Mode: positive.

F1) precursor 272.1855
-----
57.0702 <16>
58.0655 <999> C3H8N+
67.0544 <13>
81.0693 <130> C6H9+
84.0796 <80> C5H10N+
95.0820 <19>
115.0356 <60>
123.1141 <207>
133.0486 <13>
140.1434 <65> C9H18N+
272.1855 <771> precursor
-----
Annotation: Likely formula C14H25NO4 ([M+H]+, ion C14H26NO4+). Class: Fatty Acyls. Observed at 8.4 min.
Possible structures for C14H25NO4 [M+H]+ (probability): COC(=O)CCC(=O)OC1CC(C)(C)NC(C)(C)C1 (0.25); CC1(C)CC(OC(=O)CCCC(=O)O)CC(C)(C)N1 (0.23); CC(CC(=O)OC1CC(C)(C)NC(C)(C)C1)C(=O)O (0.04); other (0.48)

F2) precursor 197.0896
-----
55.0546 <45> C4H7+
57.0702 <27>
69.0700 <29>
70.0653 <801> C4H8N+
72.0809 <999> C4H10N+
84.0432 <81> C4H6NO+
84.0796 <29>
86.0951 <88> C5H12N+
98.0557 <343>
100.0713 <121>
112.0827 <47>
124.1103 <200>
127.0847 <70> C4H12N2NaO+ loss of C3H2O2
141.1386 <115>
154.0737 <95>
154.0838 <162> C6H13NNaO2+ loss of HNCO
169.1335 <322>
197.0895 <118> precursor
-----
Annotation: Likely formula C7H14N2O3 ([M+Na]+, ion C7H14N2NaO3+). Class: Carboxylic acids and derivatives. Another ion of the same compound would help confirm this. Observed at 8.4 min.

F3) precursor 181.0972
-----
70.9420 <13>
84.0796 <7>
93.0665 <7>
98.9710 <19>
111.9642 <22>
116.9684 <7>
121.0734 <34>
121.0986 <13>
122.0812 <41>
135.0907 <310> C8H11N2+ loss of CH2O2
136.0996 <68> C8H12N2+•
137.1074 <18> C8H13N2+ loss of CO2
139.0866 <10>
139.9632 <10>
145.1014 <8>
163.0866 <228> C9H11N2O+ loss of H2O
163.1117 <10>
181.0971 <999> precursor
-----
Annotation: Composition C9H13N2O2+; not identified further. Observed at 8.5 min.

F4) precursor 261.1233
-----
60.0447 <66>
70.0653 <858> C4H8N+ pyrrolinium (proline/pyrrolidine immonium)
84.0795 <36>
84.9585 <51>
86.0952 <215>
91.0516 <50>
98.0557 <306>
107.0444 <405> C2H7N2O3+
113.0667 <78>
119.0465 <65>
132.1010 <92>
136.0757 <999> C8H10NO+ tyrosine immonium
147.0440 <49> C9H7O2+
154.0737 <97>
155.0815 <183> C7H11N2O2+
233.1284 <78> C13H17N2O2+ loss of CO
237.9082 <163>
261.1234 <921> precursor
-----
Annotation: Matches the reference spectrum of cyclo(tyrosyl-prolyl). Formula C14H16N2O3, ion [M+H]+, structure N1=C(O)C2CCCN2C(=O)C1Cc1ccc(O)cc1. Belongs to Organic acids and derivatives / Carboxylic acids and derivatives. Observed at 8.5 min.

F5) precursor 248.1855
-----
62.0603 <999> C2H8NO+
67.0544 <186> C5H7+
69.0700 <101> C5H9+
70.0289 <95> C3H4NO+
81.0693 <165> C6H9+
86.0952 <110> C5H12N+
88.0374 <121>
93.0665 <58>
104.0652 <60>
105.0653 <83>
107.0808 <69>
109.0972 <249>
120.0417 <88>
133.1002 <176> C10H13+
151.1118 <75> C10H15O+ loss of C2H11NO3
212.1644 <519> C12H22NO2+ loss of 2 H2O
230.1750 <450> C12H24NO3+ loss of H2O
248.1856 <76> precursor
-----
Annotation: Likely formula C12H25NO4 ([M+H]+, ion C12H26NO4+). Class: Organonitrogen compounds. Observed at 8.6 min.

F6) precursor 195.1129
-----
58.0655 <6>
70.0653 <48> C4H8N+
89.0577 <26>
109.9546 <9>
116.9646 <5>
125.0691 <14>
133.0850 <6>
135.0430 <9> C8H7O2+ loss of C2H8N2
135.0906 <48> C8H11N2+ loss of C2H4O2
136.0474 <20>
136.0995 <56> C8H12N2+•
149.1073 <177> C9H13N2+ loss of CH2O2
150.1152 <54> C9H14N2+•
151.1231 <14> C9H15N2+ loss of CO2
153.1022 <6>
167.1179 <37> C9H15N2O+ loss of CO
177.1022 <131> C10H13N2O+ loss of H2O
195.1128 <999> precursor
-----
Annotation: Likely formula C10H14N2O2 ([M+H]+, ion C10H15N2O2+). Class: Diazines. Observed at 8.6 min.

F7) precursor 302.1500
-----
70.0653 <999> C4H8N+
81.0693 <224> C6H9+
84.0796 <67> C5H10N+
85.0272 <52>
86.0951 <103> C5H12N+
98.0921 <35>
99.0761 <188>
114.0880 <45>
118.0827 <44>
130.0641 <36>
146.0600 <35>
159.0916 <44> C10H11N2+
173.1397 <55>
188.0706 <67> C11H10NO2+
205.0972 <68> C11H13N2O2+ loss of C5H7NO
212.0898 <41>
284.1111 <146>
302.1495 <186> precursor
-----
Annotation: Likely formula C16H19N3O3 ([M+H]+, ion C16H20N3O3+). Class: Carboxylic acids and derivatives. Observed at 8.8 min.
Possible structures for C16H19N3O3 [M+H]+ (probability): prolyltryptophan, O=C(O)C(Cc1c[nH]c2ccccc12)NC(=O)C1CCCN1 (0.38); other (0.62)

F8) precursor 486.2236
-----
70.0652 <21>
84.0795 <25> C5H10N+
85.0271 <24>
86.0951 <27>
100.0712 <23>
130.0642 <552> C9H8N+
144.0444 <27> C9H6NO+
161.1072 <79> C10H13N2+
163.1229 <519> C10H15N2+
172.0755 <25> C11H10NO+
189.1021 <49> C11H13N2O+
207.1127 <383> C11H15N2O2+
264.1493 <154> C17H18N3+
292.1175 <23> C15H18NO5+
306.1601 <17>
427.1940 <22>
468.2123 <37> C25H30N3O6+ loss of H2O
486.2231 <999> precursor
-----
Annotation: Likely formula C25H31N3O7 ([M+H]+, ion C25H32N3O7+). Observed at 8.8 min.

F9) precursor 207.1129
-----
55.0546 <21>
71.0856 <25>
82.0645 <255> C5H8N+
84.0795 <13>
86.0951 <34>
98.9709 <17>
107.0443 <12>
120.0782 <18>
131.0594 <17>
137.1073 <147> C8H13N2+ loss of C3H2O2
148.1120 <13>
151.1230 <109> C9H15N2+ loss of C2O2
158.9965 <12>
163.0620 <13>
165.0658 <17>
165.1022 <12>
179.1178 <999> C10H15N2O+ loss of CO
207.1128 <710> precursor
-----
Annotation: Composition C11H15N2O2+; not identified further. Observed at 8.9 min.
Possible structures for C11H16N2O3 [M+H-H2O]+ (probability): O=C(O)C1CCCN1C(=O)C1=NCCCC1 (in silico) (0.13); other (0.87)

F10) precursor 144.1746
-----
57.0702 <40> C4H9+ loss of C5H13N
60.0447 <12>
60.0811 <314> C3H10N+ loss of C6H12
70.0653 <15>
74.0601 <17>
84.0795 <17>
84.9585 <113>
85.0271 <29>
85.0636 <12>
85.0999 <13>
98.0557 <34>
102.0862 <12>
116.9684 <26>
117.0663 <14>
120.9622 <15>
121.9634 <12>
122.0166 <35>
144.1747 <999> precursor
-----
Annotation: Composition C9H22N+; not identified further. Class: Organonitrogen compounds. Observed at 8.9 min.

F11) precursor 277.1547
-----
70.0653 <175> C4H8N+
72.0445 <60> C3H6NO+
84.0795 <91> C5H10N+
86.0951 <370> C5H12N+
91.0516 <66>
107.0444 <386> C2H7N2O3+
114.0880 <107>
119.0466 <66>
120.0781 <99>
121.0621 <64>
136.0757 <999> C8H10NO+
164.1182 <120> C11H16O+•
171.1127 <150> C8H15N2O2+
204.1382 <73> C13H18NO+ loss of C2H3NO2
218.1650 <107>
232.1331 <60> C14H18NO2+ loss of CH3NO
249.1597 <133> C14H21N2O2+ loss of CO
277.1542 <463> precursor
-----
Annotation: [M+H]+ of C15H20N2O3: Cyclo(Tyr-Leu), CC(C)CC1NC(=O)C(Cc2ccc(O)cc2)NC1=O, or an isomer much like it. Class: Carboxylic acids and derivatives. Observed at 8.9 min.
Possible structures for C15H20N2O3 [M+H]+ (probability): Cyclo(Tyr-Leu), CC(C)CC1NC(=O)C(Cc2ccc(O)cc2)NC1=O (0.45); other (0.55)

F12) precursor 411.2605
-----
56.0498 <154> C3H6N+
70.0653 <952> C4H8N+
72.0809 <50> C4H10N+
84.0795 <60> C5H10N+
86.0951 <102> C5H12N+
98.0921 <137>
100.0713 <88>
112.1079 <107>
113.0667 <53>
141.1386 <52> C8H17N2+
153.1022 <491> C8H13N2O+
169.1335 <284> C9H17N2O+
171.1492 <36>
181.0970 <107> C9H13N2O2+
197.1284 <369> C10H17N2O2+
215.1390 <999> C10H19N2O3+
259.0646 <46>
298.1761 <411> C16H26O5+•
-----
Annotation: Likely formula C20H34N4O5 ([M+H]+, ion C20H35N4O5+). Class: Polypeptides. Observed at 8.9 min.

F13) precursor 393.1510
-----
82.0645 <33>
84.0795 <999> C5H10N+
101.0367 <274>
118.0616 <40>
129.1003 <127>
130.0641 <60> C9H8N+
130.0853 <69> C6H12NO2+
171.1127 <33>
177.0401 <283> C7H13OS2+
187.0244 <40> C8H11OS2+
189.1233 <61> C8H17N2O3+
205.0350 <75> C8H13O2S2+
233.9820 <37>
270.0980 <74> C13H20NOS2+
288.1084 <890> C13H22NO2S2+
351.1404 <109> C14H27N2O4S2+ loss of C2H2O
375.1404 <85> C16H27N2O4S2+ loss of H2O
393.1511 <108> precursor
-----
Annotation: Likely formula C16H28N2O5S2 ([M+H]+, ion C16H29N2O5S2+). Observed at 9.0 min.

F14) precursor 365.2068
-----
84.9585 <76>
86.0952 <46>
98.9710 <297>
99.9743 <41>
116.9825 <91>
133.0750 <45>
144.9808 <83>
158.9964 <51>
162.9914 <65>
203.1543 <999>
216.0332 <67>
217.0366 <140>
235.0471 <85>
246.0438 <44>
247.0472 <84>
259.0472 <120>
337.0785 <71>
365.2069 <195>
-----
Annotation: Unknown. Observed at 9.0 min.

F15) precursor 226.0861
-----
85.0272 <67> C4H5O2+
130.0642 <164> C9H8N+ loss of C5H4O2
154.0651 <79> C11H8N+ loss of C3H4O2
155.0728 <100> C11H9N+•
156.0808 <188> C11H10N+ loss of C3H2O2
158.0601 <95> C10H8NO+ loss of C4H4O
165.1386 <110>
166.1420 <645>
168.0808 <136> C12H10N+ loss of C2H2O2
170.0601 <93> C11H8NO+ loss of C3H4O
170.0963 <332> C12H12N+ loss of C2O2
180.0807 <527> C13H10N+ loss of CH2O2
183.0678 <118> C12H9NO+•
184.0757 <198> C12H10NO+ loss of C2H2O
198.0913 <308> C13H12NO+ loss of CO
208.0756 <660> C14H10NO+ loss of H2O
208.1524 <488>
226.0862 <999> precursor
-----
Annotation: Composition C14H12NO2+; not identified further. Observed at 9.1 min.

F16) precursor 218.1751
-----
55.0546 <42> C4H7+
62.0603 <999> C2H8NO+
69.0700 <181> C5H9+
70.0653 <26>
81.0693 <26>
82.0645 <28>
93.0665 <55>
95.0820 <28>
97.0606 <20>
97.0969 <31>
121.0984 <41>
139.1117 <44> C9H15O+ loss of C2H9NO2
143.0728 <32>
174.1024 <34>
200.1473 <89>
200.1644 <173> C11H22NO2+ loss of H2O
201.1484 <110> C11H21O3+ loss of NH3
218.1750 <210> precursor
-----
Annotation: Likely formula C11H23NO3 ([M+H]+, ion C11H24NO3+). Class: Organonitrogen compounds. Observed at 9.1 min.
Possible structures for C11H23NO3 [M+H]+ (probability): CCCCCCC(O)CC(=O)NCCO (in silico) (0.13); CC(O)CCCCCCC(=O)NCCO (in silico) (0.03); other (0.84)

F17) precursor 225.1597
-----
69.0702 <13>
72.0810 <12>
81.0694 <12>
84.0433 <12>
84.0796 <35> C5H10N+
86.0952 <74> C5H12N+
95.0569 <42>
95.0820 <15>
109.0720 <53>
137.0710 <52> C7H9N2O+ loss of C5H12O
155.0815 <14>
165.1386 <662> C10H17N2+ loss of C2H4O2
166.1226 <13>
179.1542 <19>
197.1283 <13>
207.1127 <16>
207.1491 <421> C12H19N2O+ loss of H2O
225.1597 <999> precursor
-----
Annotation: Likely formula C12H20N2O2 ([M+H]+, ion C12H21N2O2+). Observed at 9.1 min.

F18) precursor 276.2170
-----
62.0603 <999> C2H8NO+
67.0545 <74> C5H7+
81.0693 <122> C6H9+
86.0951 <52> C5H12N+
91.0516 <56>
95.0820 <242>
118.0616 <91>
119.0829 <65>
120.0782 <76>
161.1324 <124> C12H17+
179.1431 <73> C12H19O+ loss of C2H11NO3
180.8880 <59>
197.8908 <59>
208.8831 <135>
226.8935 <158>
240.1957 <803> C14H26NO2+ loss of 2 H2O
252.8728 <124>
258.2064 <362> C14H28NO3+ loss of H2O
-----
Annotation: Likely formula C14H29NO4 ([M+H]+, ion C14H30NO4+). Observed at 9.2 min.

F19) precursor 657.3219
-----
70.0653 <25> C4H8N+
138.0526 <27> C5H9NNaO2+
230.0900 <29>
231.0739 <23> C10H12N2NaO3+
235.1052 <19> C10H16N2NaO3+
249.0846 <24>
274.1525 <57>
316.1632 <68>
362.1686 <86>
387.2366 <28>
459.2213 <101> C23H31N4O6+
484.2892 <29>
510.2688 <20>
556.2740 <140> C28H38N5O7+
595.3212 <85>
613.2953 <18>
639.3108 <30> C30H44N6NaO8+ loss of H2O
657.3215 <999> precursor
-----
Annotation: Likely formula C30H46N6O9 ([M+Na]+, ion C30H46N6NaO9+). Class: Polypeptides. Observed at 9.2 min.
Possible structures for C30H46N6O9 [M+Na]+ (probability): CC(C)CC(NC(=O)C1CCCN1C(=O)C1CCC(=O)N1)C(=O)N1CCCC1C(=O)N1CCCC1C(=O)NC(C(=O)O)C(C)O (in silico) (0.13); CCC(C)C(NC(=O)C1CCCN1C(=O)C1CCC(=O)N1)C(=O)N1CCCC1C(=O)N1CCCC1C(=O)NC(C(=O)O)C(C)O (in silico) (0.07); other (0.80)

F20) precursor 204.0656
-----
60.0447 <26>
84.0432 <24>
84.9584 <10>
86.0952 <15>
96.0408 <13>
97.0241 <13>
114.0516 <13>
126.0531 <35>
136.0618 <12>
138.0550 <19>
144.0655 <13>
158.0794 <31>
162.0549 <999> C9H8NO2+ loss of C2H2O
184.0988 <11>
186.0742 <13>
190.0499 <202> C10H8NO3+ loss of CH2
204.0656 <668> precursor
-----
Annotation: Likely formula C11H9NO3 ([M+H]+, ion C11H10NO3+). Observed at 9.3 min.
Possible structures for C11H9NO3 [M+H]+ (probability): methyl 4-oxo-1H-quinoline-2-carboxylate, COC(=O)c1cc(=O)c2ccccc2[nH]1 (0.17); other (0.83)

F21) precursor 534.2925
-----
70.0653 <999> C4H8N+
84.0432 <17>
84.0796 <21>
86.0952 <252> C5H12N+
100.0713 <14>
103.0337 <11>
114.0881 <11>
116.0672 <147>
181.0971 <35>
183.1492 <30>
209.0920 <17>
211.0340 <20>
211.1440 <65> C11H19N2O2+
213.1233 <873> C10H17N2O3+
294.1813 <15>
326.2074 <42>
391.2335 <13>
419.2289 <11>
-----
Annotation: Likely formula C26H39N5O7 ([M+H]+, ion C26H40N5O7+). Observed at 9.4 min.

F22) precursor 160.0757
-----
53.0390 <19>
55.9348 <25>
56.9352 <20>
72.0809 <30>
72.9372 <35>
90.9450 <21>
91.0516 <35>
105.0653 <18>
113.9603 <65>
115.0508 <98>
117.0538 <143>
118.0616 <375>
130.0642 <92> C9H8N+ loss of CH2O
131.0720 <62>
132.0798 <826> C9H10N+ loss of CO
137.0541 <23>
142.0651 <84> C10H8N+ loss of H2O
160.0757 <999> precursor
-----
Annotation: Composition C10H10NO+; not identified further. Another ion of the same compound would help confirm this. Observed at 9.4 min.

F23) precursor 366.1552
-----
55.0546 <84> C4H7+
83.0486 <156> C5H7O+
86.0952 <39>
91.0516 <67>
98.0922 <46>
100.0349 <57>
101.0182 <182>
107.0445 <35>
113.0556 <156>
119.0466 <185>
136.0758 <999> C8H10NO+
172.0758 <51> C11H10NO+
190.0864 <56> C11H12NO2+
190.1227 <70> C12H16NO+
200.0706 <115> C12H10NO2+
218.0813 <693> C12H12NO3+
236.0919 <441> C12H14NO4+
348.1441 <40>
-----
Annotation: Composition C18H24NO7+; not identified further. Observed at 9.5 min.

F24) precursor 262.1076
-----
70.0653 <28>
118.0617 <88>
130.0643 <999> C9H8N+
132.0799 <47> C9H10N+
134.0955 <71> C9H12N+
135.1033 <43>
136.0758 <35>
144.0809 <35>
156.0810 <43> C11H10N+
158.0601 <32>
160.0758 <58> C10H10NO+
172.0758 <47> C11H10NO+ loss of C3H6O3
184.0758 <66> C12H10NO+ loss of C2H6O3
218.1904 <48>
226.0864 <32>
244.0969 <50> C14H14NO3+ loss of H2O
244.1698 <50>
262.1074 <72> precursor
-----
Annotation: Composition C14H16NO4+; not identified further. Observed at 9.6 min.
Possible structures for C14H17NO5 [M+H-H2O]+ (probability): iglu#1, OCC1OC(n2ccc3ccccc32)C(O)C(O)C1O (0.19); 2-(1H-indol-3-ylmethyl)oxane-2,3,4,5-tetrol, OC1COC(O)(Cc2c[nH]c3ccccc23)C(O)C1O (0.05); other (0.76)

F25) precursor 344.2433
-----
60.0811 <132> C3H10N+
67.0545 <38>
69.0701 <29>
70.0653 <39>
81.0693 <124> C6H9+
84.0796 <32>
85.0272 <999> C4H5O2+
86.0952 <41> C5H12N+
95.0821 <34>
121.0985 <26>
123.1141 <113>
142.1228 <22>
144.0809 <43> C10H10N+
144.1020 <32>
147.1168 <53> C11H15+
165.1274 <46> C11H17O+
267.1591 <91> C15H23O4+ loss of C3H11NO
344.2433 <711> precursor
-----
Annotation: [M+H]+ of CAR 11:1;O, C18H33NO5 (rule-based lipid annotation). Observed at 9.7 min.

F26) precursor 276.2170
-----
62.0603 <999> C2H8NO+
69.0701 <68> C5H9+
81.0693 <99> C6H9+
95.0821 <151>
118.0616 <48>
120.0782 <60>
131.0594 <53>
163.0502 <125>
170.0794 <59>
197.8909 <49>
208.8831 <92>
217.0972 <127>
226.8936 <93>
234.1237 <106>
240.1958 <449> C14H26NO2+ loss of 2 H2O
241.1799 <83> C14H25O3+ loss of H2O + NH3
252.8728 <89>
258.2064 <129> C14H28NO3+ loss of H2O
-----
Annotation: Likely formula C14H29NO4 ([M+H]+, ion C14H30NO4+). Observed at 9.7 min.

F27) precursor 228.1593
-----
55.0546 <15>
62.0603 <43> C2H8NO+
69.0700 <34> C5H9+
79.0543 <18>
81.0693 <20>
90.9740 <19>
93.0665 <55>
95.0820 <25>
96.0772 <15>
97.0969 <18>
98.0557 <27>
121.0985 <32>
138.1277 <119> C9H16N+ loss of C3H6O3
182.1539 <33> C11H20NO+ loss of CH2O2
184.1333 <19>
210.1488 <565> C12H20NO2+ loss of H2O
211.1329 <14>
228.1594 <999> precursor
-----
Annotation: Composition C12H22NO3+; not identified further. Observed at 9.7 min.

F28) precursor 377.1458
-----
159.0917 <16>
175.0866 <21>
183.0917 <50> C12H11N2+
184.0870 <18>
186.1026 <313> C11H12N3+
187.0741 <35>
214.0975 <130> C12H12N3O+
229.0972 <65> C13H13N2O2+
239.0815 <35>
243.0877 <23>
244.0956 <267> C14H14NO3+
245.1033 <27>
257.1033 <999>
282.0873 <52>
300.0978 <28>
317.1135 <20>
360.1190 <129>
377.1457 <51> precursor
-----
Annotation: [M+H]+ of C17H20N4O6: Riboflavin, Cc1cc2nc3c(=O)[nH]c(=O)nc-3n(CC(O)C(O)C(O)CO)c2cc1C, or an isomer much like it. Class: Pteridines and derivatives. Observed at 9.8 min.
Possible structures for C17H20N4O6 [M+H]+ (probability): Riboflavin, Cc1cc2nc3c(=O)[nH]c(=O)nc-3n(CC(O)C(O)C(O)CO)c2cc1C (0.41); other (0.59)

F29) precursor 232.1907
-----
62.0603 <999> C2H8NO+
69.0701 <172> C5H9+
79.0542 <28>
83.0849 <41> C6H11+
86.0952 <48> C5H12N+
93.0665 <49>
97.0605 <31>
107.0808 <48>
135.1158 <72> C10H15+ loss of C2H11NO3
153.1274 <39>
170.1539 <60> C10H20NO+ loss of C2H6O2
171.1572 <209>
172.1120 <55>
186.0913 <81>
196.1696 <35>
197.1535 <92> C12H21O2+ loss of H2O + NH3
214.1801 <663> C12H24NO2+ loss of H2O
215.1834 <28>
-----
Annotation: Likely formula C12H25NO3 ([M+H]+, ion C12H26NO3+). Class: Organonitrogen compounds. Observed at 9.8 min.
Possible structures for C12H25NO3 [M+H]+ (probability): CCCCCCCC(O)CC(=O)NCCO (in silico) (0.17); other (0.83)

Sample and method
Source: Caenorhabditis elegans
Acquired on: Q Exactive HF
Study design: Comparative metabolomics of C. elegans mutants lacking lysosome-related organelles (glo-1) or carboxylesterases (cest genes) against wild type, to find which modular ascarosides and glucosides depend on them. Worm body (endo) and spent medium (exo) extracts were analysed.
Run details: method: positive ion mode; material: spent medium (exo-metabolome); genotype: cest-33 mutant
Title: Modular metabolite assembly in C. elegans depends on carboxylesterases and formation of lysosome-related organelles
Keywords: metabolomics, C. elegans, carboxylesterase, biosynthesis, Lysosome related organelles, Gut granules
